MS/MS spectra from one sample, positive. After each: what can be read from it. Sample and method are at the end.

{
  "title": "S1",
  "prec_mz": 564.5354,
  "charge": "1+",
  "msms": [[276.2707, 100, "C19H34N+"], [546.5254, 81, "C36H68NO2+ loss of H2O"], [294.2819, 20, "C19H36NO+"], [564.5429, 17, "precursor"], [290.2885, 14], [308.2899, 11], [264.2719, 9, "C18H34N+"], [94.0664, 7, "C6H8N+"], [276.2345, 7, "C18H30NO+"], [278.2848, 7, "C19H36N+"], [547.2566, 7], [119.0866, 7, "C9H11+"], [528.5082, 6], [361.3590, 4], [277.2388, 4], [135.1181, 3], [528.5329, 3]]
}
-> Ion formula C36H70NO3+; adduct and structure open. Likely class: Sphingolipids. RT = 11.3 min

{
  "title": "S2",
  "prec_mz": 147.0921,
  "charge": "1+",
  "msms": [[147.0921, 100, "precursor"], [77.0400, 33, "C6H5+ loss of C3H6N2"], [132.0687, 19], [131.0610, 19, "C8H7N2+ loss of CH4"], [79.0551, 18, "C6H7+ loss of C3H4N2"], [104.0500, 12, "C7H6N+ loss of C2H5N"], [91.0554, 9, "C7H7+ loss of C2H4N2"], [145.0760, 9], [103.0559, 8, "C8H7+ loss of CH4N2"], [106.0663, 6, "C7H8N+ loss of C2H3N"], [51.0253, 5], [120.0810, 5, "C8H10N+ loss of HCN"], [119.0598, 4, "C7H7N2+ loss of C2H4"], [117.0409, 4], [78.0352, 4, "C5H4N+ loss of C4H7N"], [105.0579, 4], [118.0645, 4, "C8H8N+ loss of CH3N"], [107.0751, 3], [64.9287, 3], [117.0634, 3], [115.0420, 2], [105.9569, 2], [78.0498, 2], [53.0424, 2], [65.0404, 2], [80.0502, 2, "C5H6N+ loss of C4H5N"], [119.0898, 2], [128.0610, 2]]
}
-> C9H11N2+; most likely C9H10N2 as [M+H]+. No structure assigned. RT = 13.1 min

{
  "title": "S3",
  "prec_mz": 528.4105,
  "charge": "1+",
  "msms": [[511.3884, 100, "C26H55O9+ loss of NH3"], [89.0607, 47, "C4H9O2+"], [371.2217, 43], [177.1125, 39, "C8H17O4+"], [273.2465, 27], [199.0489, 21], [133.0644, 19, "C9H9O+"], [85.1046, 17], [361.1150, 14], [107.0500, 11, "C7H7O+"], [71.0871, 9, "C5H11+"], [133.0853, 8, "C6H13O3+"], [45.0368, 7], [163.0766, 7, "C10H11O2+"], [87.0412, 7], [229.2281, 6], [229.2153, 6, "C14H29O2+"], [57.0729, 6], [185.1856, 5], [145.0637, 4, "C10H9O+"]]
}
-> Ion formula C26H58NO9+; adduct and structure open. RT = 13.9 min

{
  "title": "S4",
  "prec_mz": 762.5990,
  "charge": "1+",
  "msms": [[762.5994, 100, "precursor"], [667.6010, 56], [184.0751, 41], [703.6365, 19], [402.3579, 17, "C23H48NO4+"], [666.6008, 16], [385.3367, 15], [403.3689, 13], [386.3217, 10], [642.5094, 10, "C33H73NO8P+"], [401.3609, 8, "C24H49O4+"], [703.6136, 7], [685.6155, 7], [681.5875, 7, "C38H82O7P+ loss of C4H3NO"], [356.3012, 6], [745.3477, 5], [667.6331, 4], [703.5864, 3], [685.5775, 3], [685.6360, 3], [173.0784, 3], [403.3886, 3], [89.0626, 2], [663.5696, 2], [641.5252, 2], [565.5309, 2], [175.0710, 2]]
}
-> phosphatidylcholine; PC 34:0; C42H84NO8P; [M+H]+. RT = 11.5 min

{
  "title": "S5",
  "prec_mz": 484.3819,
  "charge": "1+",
  "msms": [[484.3877, 100, "precursor"], [467.3626, 74, "C24H51O8+ loss of NH3"], [133.0873, 73, "C6H13O3+"], [89.0593, 73, "C4H9O2+"], [85.1033, 57], [327.2005, 33, "C14H31O8+"], [101.0599, 32, "C5H9O2+"], [221.1423, 20], [185.1873, 19], [177.1152, 12], [60.0799, 7], [45.0367, 6], [71.0858, 4, "C5H11+"]]
}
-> Ion formula C24H54NO8+; adduct and structure open. RT = 12.8 min

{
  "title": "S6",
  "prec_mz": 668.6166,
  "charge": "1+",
  "msms": [[650.6050, 100, "C41H80NO4+ loss of H2O"], [668.6164, 95, "precursor"], [632.5981, 15, "C41H78NO3+ loss of 2 H2O"], [280.2644, 12, "C18H34NO+"], [262.2535, 11, "C18H32N+"], [614.5925, 6, "C41H76NO2+ loss of 3 H2O"], [298.2772, 5, "C18H36NO2+"], [387.3437, 5], [386.3448, 4], [263.2375, 3]]
}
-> C41H82NO5+; most likely C41H81NO5 as [M+H]+. No structure assigned. RT = 12.6 min

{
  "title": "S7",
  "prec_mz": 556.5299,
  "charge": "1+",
  "msms": [[538.5171, 100, "C34H68NO3+ loss of H2O"], [556.5305, 30, "precursor"], [284.2958, 11, "C18H38NO+"], [266.2835, 10, "C18H36N+"], [520.5023, 7], [520.5201, 5], [272.2581, 4]]
}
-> Ion formula C34H70NO4+; adduct and structure open. RT = 11.4 min

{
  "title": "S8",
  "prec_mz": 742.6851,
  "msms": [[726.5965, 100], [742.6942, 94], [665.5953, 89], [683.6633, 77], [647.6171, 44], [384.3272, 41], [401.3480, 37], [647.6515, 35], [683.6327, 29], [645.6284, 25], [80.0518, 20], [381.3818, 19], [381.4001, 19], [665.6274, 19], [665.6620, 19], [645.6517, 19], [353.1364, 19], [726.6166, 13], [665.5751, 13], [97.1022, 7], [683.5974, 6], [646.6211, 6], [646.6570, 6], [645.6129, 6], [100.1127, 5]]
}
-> No annotation. RT = 12.2 min

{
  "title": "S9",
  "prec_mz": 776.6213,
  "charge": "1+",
  "msms": [[579.5339, 100, "C37H71O4+"], [327.2883, 72, "C20H39O3+"], [776.6276, 46, "precursor"], [384.3250, 37], [401.3510, 22], [665.5974, 22], [667.5987, 13], [341.3094, 13], [718.5746, 11], [641.6182, 9], [681.5746, 8, "C41H77O7+ loss of C2H9NO3"], [665.6242, 7], [313.2777, 7], [74.0981, 6, "C4H12N+"], [386.3431, 6, "C26H44NO+"], [663.5896, 6, "C42H79O5+"], [184.0733, 5], [708.6195, 5], [701.6071, 5], [695.6216, 5], [131.0869, 5, "C10H11+"], [395.1837, 5], [299.2567, 5, "C18H35O3+"], [703.6652, 4], [355.3200, 4, "C22H43O3+"], [681.6299, 4], [597.5408, 4], [717.6101, 4]]
}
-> Precursor ion composition C43H86NO10+; no structure assigned. RT = 11.8 min

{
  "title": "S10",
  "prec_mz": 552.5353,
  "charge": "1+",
  "msms": [[278.2863, 100, "C19H36N+"], [534.5197, 92], [163.0758, 79], [264.2697, 47, "C18H34N+"], [133.0650, 34, "C9H9O+"], [107.0500, 27, "C7H7O+"], [147.0805, 20, "C10H11O+"], [145.0645, 18], [266.2819, 17], [296.2881, 15], [516.5084, 14], [121.0653, 12, "C8H9O+"], [171.0788, 10], [282.2786, 10, "C18H36NO+"], [325.1428, 10], [552.5434, 9, "precursor"], [265.1121, 8], [517.2726, 8], [504.5029, 8], [189.0945, 8], [105.0722, 7], [265.1281, 7], [135.0815, 7, "C9H11O+"], [239.1060, 7], [119.0489, 7, "C8H7O+"], [534.5673, 6], [187.0749, 6], [221.1028, 6]]
}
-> Fragments are those of a ceramide. Mass fits Cer 35:1;O2, C35H69NO3, as [M+H]+. RT = 11.4 min

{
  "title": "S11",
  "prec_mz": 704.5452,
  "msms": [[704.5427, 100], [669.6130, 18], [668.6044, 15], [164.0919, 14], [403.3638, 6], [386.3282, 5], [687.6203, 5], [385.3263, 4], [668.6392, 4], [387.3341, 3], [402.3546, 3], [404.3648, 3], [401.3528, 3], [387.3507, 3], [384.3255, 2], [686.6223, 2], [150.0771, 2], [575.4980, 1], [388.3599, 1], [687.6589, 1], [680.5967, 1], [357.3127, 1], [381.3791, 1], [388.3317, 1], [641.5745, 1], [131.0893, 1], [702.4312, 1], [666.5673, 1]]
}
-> No annotation. RT = 11.8 min

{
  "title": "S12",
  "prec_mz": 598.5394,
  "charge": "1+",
  "msms": [[563.5010, 100, "C36H67O4+ loss of H2O + NH3"], [299.2603, 56, "C18H35O3+"], [580.5581, 52], [339.2889, 32, "C21H39O3+"], [311.2552, 28], [327.2881, 23, "C20H39O3+"], [325.2742, 21, "C20H37O3+"], [562.5397, 20], [580.5268, 18, "C36H70NO4+ loss of H2O"], [313.2612, 17], [95.0871, 10, "C7H11+"], [563.5333, 10], [580.5974, 8], [280.2924, 7], [109.1042, 7], [69.0746, 4], [93.0742, 4], [306.3113, 4], [133.0652, 4]]
}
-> Lipid: DG 33:1 (C36H68O5, [M+NH4]+). RT = 11.7 min

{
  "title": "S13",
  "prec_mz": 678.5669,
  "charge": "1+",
  "msms": [[463.3800, 100, "C29H51O4+"], [678.5640, 44, "precursor"], [435.3445, 37, "C27H47O4+"], [435.3283, 9], [358.3249, 9], [661.4560, 6], [660.5892, 6], [95.0855, 4, "C7H11+"], [549.4973, 4], [81.0725, 4], [549.4716, 4]]
}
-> Level 3: TG 38:3 | C41H72O6 | [M+NH4]+. Sum composition; the individual chains are not resolved. RT = 11.5 min

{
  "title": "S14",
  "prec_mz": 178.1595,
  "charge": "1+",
  "msms": [[178.1593, 100, "precursor"], [91.0543, 91, "C7H7+ loss of C5H13N"], [134.0953, 52, "C9H12N+ loss of C3H8"], [133.1026, 44, "C10H13+ loss of C2H7N"], [120.0819, 44, "C8H10N+ loss of C4H10"], [162.1282, 33, "C11H16N+ loss of CH4"], [118.0629, 26], [117.0693, 26], [149.1216, 23], [148.1126, 23, "C10H14N+ loss of C2H6"], [103.0540, 20], [163.1340, 18], [115.0547, 17], [176.1449, 17], [119.0458, 16], [128.0661, 11], [105.0762, 10], [119.0810, 7], [77.0415, 6], [119.0695, 3], [105.0661, 3], [78.0508, 3]]
}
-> C12H20N+; most likely C12H19N as [M+H]+. No structure assigned. RT = 13.5 min

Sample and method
Source given for the study: unidentified soil organisms
Mass spectrometer: TripleTOF 5600
Method: positive mode, TripleTOF 5600
Material: soil
Data set: Nitrogen deposition soil samples
